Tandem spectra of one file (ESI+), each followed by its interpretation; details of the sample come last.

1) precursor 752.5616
119.086 / 3; 133.101 / 3; 171.116 / 3; 203.179 / 9 <C15H23+>; 269.227 / 8 <C20H29+>; 287.237 / 3; 294.316 / 10 <C20H40N+>; 307.300 / 11 <C21H39O+>; 330.281 / 3; 361.273 / 98 <C23H37O3+>; 392.292 / 100; 448.319 / 2; 466.330 / 7 <C23H49NO6P+>; 484.283 / 19 <C25H43NO6P+>; 611.540 / 66 <C41H71O3+>; 734.551 / 12 <C43H77NO6P+ loss of H2O>; 750.159 / 3; 752.558 / 84 <C43H79NO7P+ (precursor)>
Result: [M+H]+ of PE O-38:5, C43H78NO7P. Elutes at 434 s.

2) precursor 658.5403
227.179 / 3; 239.237 / 2; 257.248 / 2; 293.227 / 8 <C22H29+>; 311.237 / 13 <C22H31O+>; 313.274 / 100 <C19H37O3+>; 385.275 / 21 <C25H37O3+>; 623.504 / 12 <C41H67O4+ loss of H2O + NH3>; 641.515 / 22 <C41H69O5+ loss of NH3>; 658.540 / 48 <C41H72NO5+ (precursor)>
Result: Head-group and chain ions give diacylglycerol: DG 16:0_22:6, C41H68O5, [M+NH4]+. Elutes at 444 s.

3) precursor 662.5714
135.118 / 2; 265.257 / 2; 271.242 / 5 <C20H31+>; 289.252 / 8 <C20H33O+>; 313.274 / 15 <C19H37O3+>; 315.269 / 4 <C22H35O+>; 339.290 / 52 <C21H39O3+>; 345.280 / 2; 363.290 / 42 <C23H39O3+>; 365.309 / 1; 389.307 / 11 <C25H41O3+>; 495.264 / 2; 551.328 / 1; 627.536 / 54 <C41H71O4+ loss of H2O + NH3>; 645.547 / 59 <C41H73O5+ loss of NH3>; 662.577 / 100 <C41H76NO5+ (precursor)>
Result: Lipid: DG 18:1_20:3 (C41H72O5, [M+NH4]+). Elutes at 469 s.

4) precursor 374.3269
69.072 / 4; 81.071 / 5; 83.087 / 5 <C6H11+>; 95.087 / 6 <C7H11+>; 97.101 / 4; 109.101 / 5 <C8H13+>; 121.101 / 14 <C9H13+>; 135.117 / 16 <C10H15+>; 149.132 / 9 <C11H17+>; 151.147 / 3; 163.148 / 5 <C12H19+>; 165.163 / 4; 247.242 / 41 <C18H31+>; 265.252 / 74 <C18H33O+>; 283.263 / 16 <C18H35O2+ loss of C3H9NO2>; 339.289 / 100 <C21H39O3+ loss of H2O + NH3>; 357.299 / 50 <C21H41O4+ loss of NH3>; 374.326 / 19 <C21H44NO4+ (precursor)>
Result: The ion is C21H44NO4+. Elutes at 163 s.

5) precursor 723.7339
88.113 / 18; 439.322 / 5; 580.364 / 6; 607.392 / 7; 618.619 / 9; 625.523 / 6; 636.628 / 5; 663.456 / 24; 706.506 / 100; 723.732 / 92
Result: Not annotated. Elutes at 522 s.

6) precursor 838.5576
184.072 / 5 <C5H15NO4P+>; 337.273 / 99 <C21H37O3+>; 339.295 / 5; 361.276 / 3; 363.301 / 5 <C20H44O3P+>; 387.290 / 83 <C25H39O3+>; 476.251 / 3; 649.534 / 4; 653.534 / 29 <C39H73O7+>; 653.594 / 5; 778.467 / 10; 803.527 / 17 <C46H76O9P+ loss of H2O + NH3>; 803.565 / 3; 820.544 / 9 <C46H79NO9P+ loss of H2O>; 820.624 / 3; 821.534 / 37 <C46H78O10P+ loss of NH3>; 821.583 / 4; 838.565 / 100 <C46H81NO10P+ (precursor)>
Result: The ion is C46H81NO10P+. Elutes at 296 s.

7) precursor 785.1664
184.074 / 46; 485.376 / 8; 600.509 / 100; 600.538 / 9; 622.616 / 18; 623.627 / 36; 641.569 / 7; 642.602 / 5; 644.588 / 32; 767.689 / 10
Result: No annotation. Elutes at 456 s.

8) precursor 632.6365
266.284 / 6 <C18H36N+>; 268.300 / 13 <C18H38N+>; 284.292 / 1; 286.310 / 2 <C18H40NO+>; 347.333 / 1; 366.376 / 1; 614.621 / 27 <C42H80NO+ loss of H2O>; 632.634 / 100 <C42H82NO2+ (precursor)>
Result: The ion is C42H82NO2+. Elutes at 517 s.
Possible structures for C42H81NO2 [M+H]+ (probability): N-[(E,2S,3R)-3-hydroxyoctadec-4-en-2-yl]tetracos-15-enamide, CCCCCCCCC=CCCCCCCCCCCCCCC(=O)NC(C)C(O)C=CCCCCCCCCCCCCC 0.30 | CCCCCCCCC=CCCCCCCCCCCCCCC(=O)NCCC(O)C=CCCCCCCCCCCCCC (in silico) 0.03 | N-[(E,2R)-1-hydroxyoctadec-4-en-2-yl]tetracos-15-enamide, CCCCCCCCC=CCCCCCCCCCCCCCC(=O)NC(CO)CC=CCCCCCCCCCCCCC 0.03 | not listed 0.64

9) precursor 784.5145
313.275 / 11 <C19H37O3+>; 599.504 / 100 <C39H67O4+>; 784.514 / 51 <C42H75NO10P+ (precursor)>
Result: The ion is C42H75NO10P+. Elutes at 321 s.

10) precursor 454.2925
282.278 / 7 <C18H36NO+>; 313.274 / 98 <C19H37O3+>; 393.238 / 7 <C19H38O6P+ loss of C2H7NO>; 436.285 / 29 <C21H43NO6P+ loss of H2O>; 454.294 / 100 <C21H45NO7P+ (precursor)>
Result: lysophosphatidylethanolamine; LPE 16:0; C21H44NO7P; [M+H]+. Elutes at 94 s.

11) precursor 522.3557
86.097 / 3; 104.107 / 5 <C5H14NO+>; 124.999 / 5 <C2H6O4P+>; 184.073 / 89 <C5H15NO4P+>; 339.289 / 3; 504.347 / 22 <C26H51NO6P+ loss of H2O>; 520.694 / 2; 522.356 / 100 <C26H53NO7P+ (precursor)>
Result: Lipid: LPC 18:1 (C26H52NO7P, [M+H]+). Elutes at 100 s.

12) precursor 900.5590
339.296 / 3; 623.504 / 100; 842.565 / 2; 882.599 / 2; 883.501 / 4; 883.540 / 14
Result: Lipid: PI 38:6 (C47H79O13P, [M+NH4]+). Elutes at 307 s.

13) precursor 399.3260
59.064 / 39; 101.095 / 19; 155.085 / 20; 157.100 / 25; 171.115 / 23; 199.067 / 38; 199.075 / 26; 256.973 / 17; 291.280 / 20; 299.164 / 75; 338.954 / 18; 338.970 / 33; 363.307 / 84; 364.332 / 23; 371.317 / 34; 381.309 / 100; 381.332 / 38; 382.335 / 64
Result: No confident match or formula. Elutes at 117 s.

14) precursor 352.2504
74.097 / 100 <C4H12N+>; 88.111 / 3; 149.020 / 3; 352.250 / 40 <C20H34NO4+ (precursor)>
Result: The ion is C20H34NO4+. Elutes at 668 s.

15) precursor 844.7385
203.178 / 2 <C15H23+>; 233.191 / 1; 269.226 / 2 <C20H29+>; 285.241 / 2 <C17H33O3+>; 287.238 / 3 <C20H31O+>; 313.275 / 2 <C19H37O3+>; 523.470 / 26 <C33H63O4+>; 545.461 / 3; 547.477 / 1; 551.509 / 1; 571.469 / 11 <C37H63O4+>; 577.517 / 10 <C37H69O4+>; 599.502 / 7 <C39H67O4+>; 603.531 / 1; 827.717 / 5 <C53H95O6+ loss of NH3>; 844.738 / 100 <C53H98NO6+ (precursor)>
Result: [M+NH4]+ of TG 50:4, C53H94O6 (rule-based lipid annotation). Elutes at 607 s.

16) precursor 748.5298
184.073 / 49 <C5H15NO4P+>; 185.076 / 15; 186.077 / 6; 203.179 / 5 <C15H23+>; 269.226 / 4 <C20H29+>; 290.284 / 3; 359.258 / 10 <C23H35O3+>; 361.274 / 100 <C23H37O3+>; 387.289 / 4 <C25H39O3+>; 388.262 / 72; 390.277 / 8; 462.299 / 3; 484.282 / 11 <C25H43NO6P+>; 563.540 / 5 <C37H71O3+>; 607.510 / 51 <C41H67O3+>; 730.517 / 8 <C43H73NO6P+ loss of H2O>; 746.166 / 4
Result: The ion is C43H75NO7P+. Elutes at 376 s.

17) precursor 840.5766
339.290 / 100 <C21H39O3+>; 387.290 / 89 <C25H39O3+>; 651.533 / 5; 805.536 / 12 <C46H78O9P+ loss of H2O + NH3>; 823.549 / 36 <C46H80O10P+ loss of NH3>; 840.575 / 36 <C46H83NO10P+ (precursor)>
Result: Ion C46H83NO10P+, likely [M+NH4]+ of C46H79O10P; structure open. Likely class: Glycerophospholipids. Elutes at 322 s.

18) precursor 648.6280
252.269 / 14 <C17H34N+>; 264.269 / 49 <C18H34N+>; 282.280 / 21 <C18H36NO+>; 366.374 / 2; 600.610 / 12 <C41H78NO+ loss of CH4O2>; 612.609 / 42 <C42H78NO+ loss of 2 H2O>; 628.607 / 2; 630.618 / 100 <C42H80NO2+ loss of H2O>; 648.629 / 25 <C42H82NO3+ (precursor)>
Result: Fragments are those of a ceramide. Mass fits Cer 18:1;O2/24:1, C42H81NO3, as [M+H]+. Elutes at 505 s.

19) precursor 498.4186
137.095 / 5; 147.080 / 2; 165.090 / 72 <C10H13O2+>; 193.084 / 22; 211.096 / 26 <C11H15O4+>; 449.400 / 2; 463.379 / 100 <C29H51O4+ loss of H2O + NH3>; 481.390 / 2; 498.417 / 41 <C29H56NO5+ (precursor)>
Result: Ion C29H56NO5+, likely [M+NH4]+ of C29H52O5; structure open. Elutes at 325 s.

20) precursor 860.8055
339.289 / 1; 537.523 / 10 <C35H69O3+>; 551.503 / 2; 561.525 / 52 <C37H69O3+>; 563.541 / 46 <C37H71O3+>; 575.500 / 6 <C37H67O4+>; 577.517 / 6 <C37H69O4+>; 579.534 / 1; 587.542 / 45 <C39H71O3+>; 589.558 / 13 <C39H73O3+>; 601.519 / 10; 603.535 / 4 <C39H71O4+>; 825.762 / 1; 843.780 / 23 <C55H103O5+ loss of NH3>; 860.795 / 100
Result: Ion C55H106NO5+, likely [M+NH4]+ of C55H102O5; structure open. Likely class: Glycerolipids. Elutes at 645 s.

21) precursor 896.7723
201.165 / 2; 227.180 / 4; 239.238 / 6 <C16H31O+>; 269.227 / 2; 293.228 / 12 <C22H29+>; 311.238 / 20 <C22H31O+>; 313.275 / 12 <C19H37O3+>; 367.274 / 3; 551.503 / 100 <C35H67O4+>; 552.507 / 5; 623.503 / 72 <C41H67O4+>; 624.511 / 3; 879.746 / 31 <C57H99O6+ loss of NH3>; 893.904 / 4; 896.769 / 89 <C57H102NO6+ (precursor)>
Result: [M+NH4]+ of TG 54:6, C57H98O6 (rule-based lipid annotation). Elutes at 616 s.

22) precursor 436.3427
149.023 / 45 <C8H5O3+>; 167.035 / 7 <C8H7O4+>; 217.054 / 2; 261.048 / 4; 261.153 / 2; 279.159 / 7 <C16H23O4+>; 376.260 / 3; 377.132 / 7; 383.324 / 2; 383.344 / 3; 391.284 / 56 <C24H39O4+ loss of C2H7N>; 395.095 / 4; 400.327 / 2; 401.353 / 4; 418.342 / 2; 418.359 / 2; 419.371 / 11; 436.343 / 100 <C26H46NO4+ (precursor)>
Result: Ion C26H46NO4+, likely [M+NH4]+ of C26H42O4; structure open. Elutes at 205 s.

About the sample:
Organism: Mus musculus
Sample metadata: genotype: RAGE knockout; material: macrophages; method: QTOF positive mode; treatment: palmitate + oleate
Dataset: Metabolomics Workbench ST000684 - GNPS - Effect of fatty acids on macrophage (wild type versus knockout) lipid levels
